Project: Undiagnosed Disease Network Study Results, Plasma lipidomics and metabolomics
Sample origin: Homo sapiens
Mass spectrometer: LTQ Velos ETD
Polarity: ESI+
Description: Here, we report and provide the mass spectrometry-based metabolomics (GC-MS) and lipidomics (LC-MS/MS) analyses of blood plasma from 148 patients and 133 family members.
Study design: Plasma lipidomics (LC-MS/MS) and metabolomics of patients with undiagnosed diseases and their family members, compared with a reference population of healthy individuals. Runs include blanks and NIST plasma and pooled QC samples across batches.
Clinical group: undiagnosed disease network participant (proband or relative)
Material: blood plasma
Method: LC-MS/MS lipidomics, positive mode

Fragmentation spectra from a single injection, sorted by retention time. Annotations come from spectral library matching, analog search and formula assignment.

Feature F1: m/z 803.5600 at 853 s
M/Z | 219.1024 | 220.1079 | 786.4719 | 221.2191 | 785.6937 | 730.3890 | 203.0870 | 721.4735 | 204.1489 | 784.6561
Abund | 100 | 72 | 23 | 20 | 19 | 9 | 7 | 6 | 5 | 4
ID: Not annotated.

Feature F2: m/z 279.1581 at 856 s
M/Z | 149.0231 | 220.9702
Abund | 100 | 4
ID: C16H23O4+; most likely C16H22O4 as [M+H]+. No structure assigned. Likely class: Benzene and substituted derivatives.
Fragment ions: 149.0231 = C8H5O3+
Candidates for C16H22O4 [M+H]+, with the chance of each: Dibutyl phthalate, CCCCOC(=O)c1ccccc1C(=O)OCCCC, p=29% | Diisobutyl phthalate, CC(C)COC(=O)c1ccccc1C(=O)OCC(C)C, p=7% | Octyl hydrogen phthalate, CCCCCCCCOC(=O)c1ccccc1C(=O)O, p=7% | not listed, p=57%

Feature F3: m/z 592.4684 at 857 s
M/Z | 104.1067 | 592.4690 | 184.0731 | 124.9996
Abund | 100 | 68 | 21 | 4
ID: [M+H]+ of LPC O-24:1, C32H66NO6P.
Fragment ions: 592.4690 = precursor | 184.0731 = C5H15NO4P+ | 104.1067 = C5H14NO+

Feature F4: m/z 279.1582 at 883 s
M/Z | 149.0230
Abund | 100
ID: C16H23O4+; most likely C16H22O4 as [M+H]+. No structure assigned.
Fragment ions: 149.0230 = C8H5O3+
Candidates for C16H22O4 [M+H]+, with the chance of each: Dibutyl phthalate, CCCCOC(=O)c1ccccc1C(=O)OCCCC, p=29% | Diisobutyl phthalate, CC(C)COC(=O)c1ccccc1C(=O)OCC(C)C, p=7% | Octyl hydrogen phthalate, CCCCCCCCOC(=O)c1ccccc1C(=O)O, p=7% | not listed, p=57%

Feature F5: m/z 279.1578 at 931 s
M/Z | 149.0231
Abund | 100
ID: C16H23O4+; most likely C16H22O4 as [M+H]+. No structure assigned.
Fragment ions: 149.0231 = C8H5O3+
Candidates for C16H22O4 [M+H]+, with the chance of each: Dibutyl phthalate, CCCCOC(=O)c1ccccc1C(=O)OCCCC, p=29% | Diisobutyl phthalate, CC(C)COC(=O)c1ccccc1C(=O)OCC(C)C, p=8% | Octyl hydrogen phthalate, CCCCCCCCOC(=O)c1ccccc1C(=O)O, p=7% | not listed, p=56%

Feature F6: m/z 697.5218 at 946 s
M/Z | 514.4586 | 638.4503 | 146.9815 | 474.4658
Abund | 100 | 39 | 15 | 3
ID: [M+Na]+ of SM 32:1;O2, C37H75N2O6P.
Fragment ions: 638.4503 = C34H66NNaO6P+ (loss of C3H9N) | 146.9815 = C2H5NaO4P+

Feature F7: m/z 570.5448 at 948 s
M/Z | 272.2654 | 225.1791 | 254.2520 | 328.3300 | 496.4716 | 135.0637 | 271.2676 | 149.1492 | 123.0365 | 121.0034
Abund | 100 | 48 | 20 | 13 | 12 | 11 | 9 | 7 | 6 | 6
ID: Not annotated.

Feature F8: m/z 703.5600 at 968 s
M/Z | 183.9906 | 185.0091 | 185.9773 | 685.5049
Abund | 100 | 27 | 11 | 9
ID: Unassigned.

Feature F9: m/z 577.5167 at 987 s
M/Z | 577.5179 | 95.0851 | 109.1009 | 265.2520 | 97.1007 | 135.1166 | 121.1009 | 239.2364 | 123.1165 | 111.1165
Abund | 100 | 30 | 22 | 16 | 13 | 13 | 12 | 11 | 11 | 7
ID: Ion formula C37H69O4+; adduct and structure open.
Fragment ions: 577.5179 = precursor | 265.2520 = C18H33O+ | 239.2364 = C16H31O+ | 135.1166 = C10H15+ | 123.1165 = C9H15+ | 121.1009 = C9H13+ | 111.1165 = C8H15+ | 109.1009 = C8H13+ | 97.1007 = C7H13+ | 95.0851 = C7H11+

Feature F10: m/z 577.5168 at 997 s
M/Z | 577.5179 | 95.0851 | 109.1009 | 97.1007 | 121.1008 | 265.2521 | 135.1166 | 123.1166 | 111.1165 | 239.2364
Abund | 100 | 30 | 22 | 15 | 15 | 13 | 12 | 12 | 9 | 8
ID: Ion formula C37H69O4+; adduct and structure open.
Fragment ions: 577.5179 = precursor | 265.2521 = C18H33O+ | 239.2364 = C16H31O+ | 135.1166 = C10H15+ | 123.1166 = C9H15+ | 121.1008 = C9H13+ | 111.1165 = C8H15+ | 109.1009 = C8H13+ | 97.1007 = C7H13+ | 95.0851 = C7H11+

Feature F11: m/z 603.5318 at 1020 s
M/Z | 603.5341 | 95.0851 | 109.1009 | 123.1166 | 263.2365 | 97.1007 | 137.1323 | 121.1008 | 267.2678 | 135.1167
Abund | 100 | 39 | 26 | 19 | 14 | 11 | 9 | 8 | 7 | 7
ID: C39H71O4+; most likely C39H72O5 as [M+H-H2O]+. No structure assigned. Likely class: Glycerolipids.
Fragment ions: 603.5341 = precursor | 267.2678 = C18H35O+ | 263.2365 = C18H31O+ | 137.1323 = C10H17+ | 135.1167 = C10H15+ | 123.1166 = C9H15+ | 121.1008 = C9H13+ | 109.1009 = C8H13+ | 97.1007 = C7H13+ | 95.0851 = C7H11+

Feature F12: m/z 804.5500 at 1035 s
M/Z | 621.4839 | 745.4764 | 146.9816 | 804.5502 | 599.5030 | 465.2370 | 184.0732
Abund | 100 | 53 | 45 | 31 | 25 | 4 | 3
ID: C44H80NNaO8P+; most likely C44H80NO8P as [M+Na]+. No structure assigned.
Fragment ions: 804.5502 = precursor | 745.4764 = C41H71NaO8P+ (loss of C3H9N) | 146.9816 = C2H5NaO4P+

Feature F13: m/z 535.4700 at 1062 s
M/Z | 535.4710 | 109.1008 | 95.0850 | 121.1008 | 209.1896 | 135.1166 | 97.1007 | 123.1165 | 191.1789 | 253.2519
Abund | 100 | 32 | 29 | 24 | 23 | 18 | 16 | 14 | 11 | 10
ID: Ion formula C34H63O4+; adduct and structure open. Likely class: Glycerolipids.
Fragment ions: 535.4710 = precursor | 253.2519 = C17H33O+ | 209.1896 = C14H25O+ | 191.1789 = C14H23+ | 135.1166 = C10H15+ | 123.1165 = C9H15+ | 121.1008 = C9H13+ | 109.1008 = C8H13+ | 97.1007 = C7H13+ | 95.0850 = C7H11+

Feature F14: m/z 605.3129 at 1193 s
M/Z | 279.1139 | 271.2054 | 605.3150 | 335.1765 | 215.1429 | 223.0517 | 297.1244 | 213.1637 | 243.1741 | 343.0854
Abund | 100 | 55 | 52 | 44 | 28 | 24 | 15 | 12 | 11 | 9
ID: [M+H]+ of Bis (2,4-di-tert-butylphenyl) pentaerythritol diphosphite (C33H50O6P2); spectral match. CC(C)(C)c1ccc(OP2OCC3(CO2)COP(Oc2ccc(C(C)(C)C)cc2C(C)(C)C)OC3)c(C(C)(C)C)c1.
Fragment ions: 605.3150 = precursor | 335.1765 = C19H28O3P+ | 279.1139 = C15H20O3P+ | 271.2054 = C19H27O+ | 243.1741 = C17H23O+ | 223.0517 = C11H12O3P+ | 215.1429 = C15H19O+ | 213.1637 = C16H21+

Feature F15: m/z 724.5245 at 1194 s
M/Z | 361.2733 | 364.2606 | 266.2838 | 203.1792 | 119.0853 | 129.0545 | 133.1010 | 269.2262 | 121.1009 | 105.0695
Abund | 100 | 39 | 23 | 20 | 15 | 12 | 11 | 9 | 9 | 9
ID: Ion formula C41H75NO7P+; adduct and structure open.
Fragment ions: 364.2606 = C18H39NO4P+ | 361.2733 = C23H37O3+ | 269.2262 = C20H29+ | 266.2838 = C18H36N+ | 203.1792 = C15H23+ | 133.1010 = C10H13+ | 129.0545 = C6H9O3+ | 121.1009 = C9H13+ | 119.0853 = C9H11+ | 105.0695 = C8H9+

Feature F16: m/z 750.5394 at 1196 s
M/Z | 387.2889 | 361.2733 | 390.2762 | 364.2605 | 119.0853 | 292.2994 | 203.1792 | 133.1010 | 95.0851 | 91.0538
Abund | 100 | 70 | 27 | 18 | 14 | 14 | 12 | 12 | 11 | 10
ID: Ion formula C43H77NO7P+; adduct and structure open.
Fragment ions: 387.2889 = C25H39O3+ | 364.2605 = C18H39NO4P+ | 361.2733 = C23H37O3+ | 292.2994 = C20H38N+ | 203.1792 = C15H23+ | 133.1010 = C10H13+ | 119.0853 = C9H11+ | 95.0851 = C7H11+ | 91.0538 = C7H7+

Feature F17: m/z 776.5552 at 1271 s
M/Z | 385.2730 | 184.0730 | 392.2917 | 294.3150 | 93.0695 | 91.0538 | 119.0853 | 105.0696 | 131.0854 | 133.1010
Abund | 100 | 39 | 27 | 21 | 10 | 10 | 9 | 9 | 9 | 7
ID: Ion formula C45H79NO7P+; adduct and structure open.
Fragment ions: 392.2917 = C20H43NO4P+ | 385.2730 = C25H37O3+ | 294.3150 = C20H40N+ | 184.0730 = C5H15NO4P+ | 133.1010 = C10H13+ | 131.0854 = C10H11+ | 119.0853 = C9H11+ | 105.0696 = C8H9+ | 93.0695 = C7H9+ | 91.0538 = C7H7+

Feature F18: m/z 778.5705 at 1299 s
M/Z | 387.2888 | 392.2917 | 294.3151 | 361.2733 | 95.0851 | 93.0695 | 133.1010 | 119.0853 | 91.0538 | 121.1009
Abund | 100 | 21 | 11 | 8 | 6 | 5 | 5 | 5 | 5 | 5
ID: Ion formula C45H81NO7P+; adduct and structure open.
Fragment ions: 392.2917 = C20H43NO4P+ | 387.2888 = C25H39O3+ | 361.2733 = C23H37O3+ | 294.3151 = C20H40N+ | 133.1010 = C10H13+ | 121.1009 = C9H13+ | 119.0853 = C9H11+ | 95.0851 = C7H11+ | 93.0695 = C7H9+ | 91.0538 = C7H7+

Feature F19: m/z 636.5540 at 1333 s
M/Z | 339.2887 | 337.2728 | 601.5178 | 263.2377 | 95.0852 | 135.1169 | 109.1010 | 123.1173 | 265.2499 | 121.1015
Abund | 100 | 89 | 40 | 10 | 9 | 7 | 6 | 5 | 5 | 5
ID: diacylglycerol; DG 18:1_18:2; C39H70O5; [M+NH4]+. Double-bond positions are not determined.
Fragment ions: 601.5178 = C39H69O4+ (loss of H2O + NH3) | 339.2887 = C21H39O3+ | 337.2728 = C21H37O3+ | 263.2377 = C18H31O+ | 135.1169 = C10H15+ | 123.1173 = C9H15+ | 121.1015 = C9H13+ | 109.1010 = C8H13+ | 95.0852 = C7H11+

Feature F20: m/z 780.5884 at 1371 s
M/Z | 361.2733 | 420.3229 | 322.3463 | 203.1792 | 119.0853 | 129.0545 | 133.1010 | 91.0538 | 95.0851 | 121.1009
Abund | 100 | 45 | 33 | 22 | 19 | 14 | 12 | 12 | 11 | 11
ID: Ion formula C45H83NO7P+; adduct and structure open.
Fragment ions: 361.2733 = C23H37O3+ | 322.3463 = C22H44N+ | 203.1792 = C15H23+ | 133.1010 = C10H13+ | 129.0545 = C6H9O3+ | 121.1009 = C9H13+ | 119.0853 = C9H11+ | 95.0851 = C7H11+ | 91.0538 = C7H7+

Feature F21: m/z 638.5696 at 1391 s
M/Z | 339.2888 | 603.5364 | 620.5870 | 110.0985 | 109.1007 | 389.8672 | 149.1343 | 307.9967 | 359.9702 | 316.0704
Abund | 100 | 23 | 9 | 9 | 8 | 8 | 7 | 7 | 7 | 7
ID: Fragments are those of a diacylglycerol. Mass fits DG 18:1_18:1, C39H72O5, as [M+NH4]+. Chain lengths come from the fragments; sn-positions and double-bond positions are open.
Fragment ions: 603.5364 = C39H71O4+ (loss of H2O + NH3) | 339.2888 = C21H39O3+ | 109.1007 = C8H13+

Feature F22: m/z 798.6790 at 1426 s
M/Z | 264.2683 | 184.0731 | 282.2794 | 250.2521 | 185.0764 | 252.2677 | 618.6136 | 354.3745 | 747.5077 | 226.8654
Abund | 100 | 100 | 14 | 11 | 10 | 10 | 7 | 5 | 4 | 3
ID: Head-group and chain ions give hexosylceramide: HexCer 18:1;O2/23:0, C47H91NO8, [M+H]+. Double-bond positions are not determined.
Fragment ions: 618.6136 = C41H80NO2+ | 282.2794 = C18H36NO+ | 264.2683 = C18H34N+ | 252.2677 = C17H34N+ | 250.2521 = C17H32N+

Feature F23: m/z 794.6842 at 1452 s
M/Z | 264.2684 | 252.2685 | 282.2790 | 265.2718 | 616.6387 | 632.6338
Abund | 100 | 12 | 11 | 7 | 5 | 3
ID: C48H92NO7+; most likely C48H93NO8 as [M+H-H2O]+. No structure assigned.
Fragment ions: 616.6387 = C42H82NO+ | 282.2790 = C18H36NO+ | 264.2684 = C18H34N+ | 252.2685 = C17H34N+

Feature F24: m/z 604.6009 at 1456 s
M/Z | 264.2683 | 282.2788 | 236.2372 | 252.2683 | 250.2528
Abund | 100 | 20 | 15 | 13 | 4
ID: Fragments are those of a ceramide. Mass fits Cer 18:1;O2/22:0, C40H79NO3, as [M+H-H2O]+. Double-bond positions are not determined.
Fragment ions: 282.2788 = C18H36NO+ | 264.2683 = C18H34N+ | 252.2683 = C17H34N+ | 236.2372 = C16H30N+

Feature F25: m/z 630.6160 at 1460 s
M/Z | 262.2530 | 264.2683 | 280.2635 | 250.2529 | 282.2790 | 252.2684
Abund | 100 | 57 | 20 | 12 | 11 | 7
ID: Lipid: Cer 42:2;O2 (C42H81NO3, [M+H-H2O]+).
Fragment ions: 282.2790 = C18H36NO+ | 280.2635 = C18H34NO+ | 264.2683 = C18H34N+ | 262.2530 = C18H32N+ | 252.2684 = C17H34N+ | 250.2529 = C17H32N+

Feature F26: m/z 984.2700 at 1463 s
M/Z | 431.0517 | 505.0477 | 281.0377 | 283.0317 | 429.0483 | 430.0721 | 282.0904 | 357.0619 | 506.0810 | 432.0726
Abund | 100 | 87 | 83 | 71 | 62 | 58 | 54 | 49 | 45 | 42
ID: No annotation.

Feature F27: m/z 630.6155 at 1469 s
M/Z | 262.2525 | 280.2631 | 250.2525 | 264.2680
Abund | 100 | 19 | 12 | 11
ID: Ion formula C42H80NO2+; adduct and structure open.
Fragment ions: 280.2631 = C18H34NO+ | 264.2680 = C18H34N+ | 262.2525 = C18H32N+ | 250.2525 = C17H32N+

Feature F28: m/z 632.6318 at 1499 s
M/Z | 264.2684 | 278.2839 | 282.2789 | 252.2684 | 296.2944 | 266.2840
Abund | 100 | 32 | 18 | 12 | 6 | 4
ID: Lipid: Cer 42:1;O2 (C42H83NO3, [M+H-H2O]+). Only the total of carbons and double bonds is known.
Fragment ions: 296.2944 = C19H38NO+ | 282.2789 = C18H36NO+ | 278.2839 = C19H36N+ | 264.2684 = C18H34N+ | 252.2684 = C17H34N+

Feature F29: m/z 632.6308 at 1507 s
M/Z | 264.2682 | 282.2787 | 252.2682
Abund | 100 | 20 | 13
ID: Ion formula C42H82NO2+; adduct and structure open.
Fragment ions: 282.2787 = C18H36NO+ | 264.2682 = C18H34N+ | 252.2682 = C17H34N+

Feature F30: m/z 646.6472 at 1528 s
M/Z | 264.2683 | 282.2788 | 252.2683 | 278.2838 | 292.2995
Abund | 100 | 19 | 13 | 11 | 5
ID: Cer 18:1;O2/25:0, C43H85NO3, [M+H-H2O]+; ceramide by its class-specific fragments.
Fragment ions: 292.2995 = C20H38N+ | 282.2788 = C18H36NO+ | 278.2838 = C19H36N+ | 264.2683 = C18H34N+ | 252.2683 = C17H34N+

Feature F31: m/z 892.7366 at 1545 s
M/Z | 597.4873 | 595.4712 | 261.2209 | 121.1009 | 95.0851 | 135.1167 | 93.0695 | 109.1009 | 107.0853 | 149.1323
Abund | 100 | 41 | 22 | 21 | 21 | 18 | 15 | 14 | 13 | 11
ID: triacylglycerol; TG 54:8; C57H94O6; [M+NH4]+. Sum composition; the individual chains are not resolved.
Fragment ions: 597.4873 = C39H65O4+ | 595.4712 = C39H63O4+ | 261.2209 = C18H29O+ | 149.1323 = C11H17+ | 135.1167 = C10H15+ | 121.1009 = C9H13+ | 109.1009 = C8H13+ | 107.0853 = C8H11+ | 95.0851 = C7H11+ | 93.0695 = C7H9+

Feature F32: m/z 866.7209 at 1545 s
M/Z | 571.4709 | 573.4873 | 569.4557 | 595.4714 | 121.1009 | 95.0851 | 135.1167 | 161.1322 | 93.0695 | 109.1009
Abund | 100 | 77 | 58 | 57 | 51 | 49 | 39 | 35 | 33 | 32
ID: triacylglycerol; TG 52:7; C55H92O6; [M+NH4]+. Only the total of carbons and double bonds is known.
Fragment ions: 595.4714 = C39H63O4+ | 573.4873 = C37H65O4+ | 571.4709 = C37H63O4+ | 569.4557 = C37H61O4+ | 161.1322 = C12H17+ | 135.1167 = C10H15+ | 121.1009 = C9H13+ | 109.1009 = C8H13+ | 95.0851 = C7H11+ | 93.0695 = C7H9+

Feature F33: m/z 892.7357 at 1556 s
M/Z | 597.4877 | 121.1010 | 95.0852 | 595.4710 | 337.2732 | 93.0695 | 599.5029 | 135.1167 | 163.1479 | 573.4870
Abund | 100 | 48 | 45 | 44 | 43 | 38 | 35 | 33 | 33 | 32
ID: [M+NH4]+ of TG 54:8, C57H94O6 (rule-based lipid annotation).
Fragment ions: 599.5029 = C39H67O4+ | 597.4877 = C39H65O4+ | 595.4710 = C39H63O4+ | 573.4870 = C37H65O4+ | 337.2732 = C21H37O3+ | 163.1479 = C12H19+ | 135.1167 = C10H15+ | 121.1010 = C9H13+ | 95.0852 = C7H11+ | 93.0695 = C7H9+

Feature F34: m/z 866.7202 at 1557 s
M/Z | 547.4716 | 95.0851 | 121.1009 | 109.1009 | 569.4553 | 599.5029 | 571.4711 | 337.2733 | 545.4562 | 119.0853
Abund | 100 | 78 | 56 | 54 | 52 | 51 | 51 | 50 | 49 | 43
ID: triacylglycerol; TG 52:7; C55H92O6; [M+NH4]+. Sum composition; the individual chains are not resolved.
Fragment ions: 599.5029 = C39H67O4+ | 571.4711 = C37H63O4+ | 569.4553 = C37H61O4+ | 547.4716 = C35H63O4+ | 545.4562 = C35H61O4+ | 337.2733 = C21H37O3+ | 121.1009 = C9H13+ | 119.0853 = C9H11+ | 109.1009 = C8H13+ | 95.0851 = C7H11+

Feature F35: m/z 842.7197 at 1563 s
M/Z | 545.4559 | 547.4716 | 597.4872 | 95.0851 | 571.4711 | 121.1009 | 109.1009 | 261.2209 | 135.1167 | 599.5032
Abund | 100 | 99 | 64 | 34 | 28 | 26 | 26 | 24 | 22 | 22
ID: [M+NH4]+ of TG 50:5, C53H92O6 (rule-based lipid annotation). Sum composition; the individual chains are not resolved.
Fragment ions: 599.5032 = C39H67O4+ | 597.4872 = C39H65O4+ | 571.4711 = C37H63O4+ | 547.4716 = C35H63O4+ | 545.4559 = C35H61O4+ | 261.2209 = C18H29O+ | 135.1167 = C10H15+ | 121.1009 = C9H13+ | 109.1009 = C8H13+ | 95.0851 = C7H11+

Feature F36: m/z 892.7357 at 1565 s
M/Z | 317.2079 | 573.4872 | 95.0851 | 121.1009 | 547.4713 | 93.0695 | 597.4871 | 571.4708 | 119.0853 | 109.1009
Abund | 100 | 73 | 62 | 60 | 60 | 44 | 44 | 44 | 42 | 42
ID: [M+NH4]+ of TG 54:8, C57H94O6 (rule-based lipid annotation). Sum composition; the individual chains are not resolved.
Fragment ions: 597.4871 = C39H65O4+ | 573.4872 = C37H65O4+ | 571.4708 = C37H63O4+ | 547.4713 = C35H63O4+ | 121.1009 = C9H13+ | 119.0853 = C9H11+ | 109.1009 = C8H13+ | 95.0851 = C7H11+ | 93.0695 = C7H9+

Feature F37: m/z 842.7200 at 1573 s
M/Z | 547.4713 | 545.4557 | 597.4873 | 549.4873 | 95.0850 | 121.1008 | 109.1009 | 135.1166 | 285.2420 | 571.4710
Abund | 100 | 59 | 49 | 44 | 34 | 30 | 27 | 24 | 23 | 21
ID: Lipid: TG 50:5 (C53H92O6, [M+NH4]+). Only the total of carbons and double bonds is known.
Fragment ions: 597.4873 = C39H65O4+ | 571.4710 = C37H63O4+ | 549.4873 = C35H65O4+ | 547.4713 = C35H63O4+ | 545.4557 = C35H61O4+ | 285.2420 = C17H33O3+ | 135.1166 = C10H15+ | 121.1008 = C9H13+ | 109.1009 = C8H13+ | 95.0850 = C7H11+

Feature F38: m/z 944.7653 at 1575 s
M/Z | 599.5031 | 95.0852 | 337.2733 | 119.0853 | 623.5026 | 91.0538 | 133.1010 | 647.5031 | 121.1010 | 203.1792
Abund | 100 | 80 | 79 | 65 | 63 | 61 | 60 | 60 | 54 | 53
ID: Lipid: TG 58:10 (C61H98O6, [M+NH4]+).
Fragment ions: 647.5031 = C43H67O4+ | 623.5026 = C41H67O4+ | 599.5031 = C39H67O4+ | 337.2733 = C21H37O3+ | 203.1792 = C15H23+ | 133.1010 = C10H13+ | 121.1010 = C9H13+ | 119.0853 = C9H11+ | 95.0852 = C7H11+ | 91.0538 = C7H7+
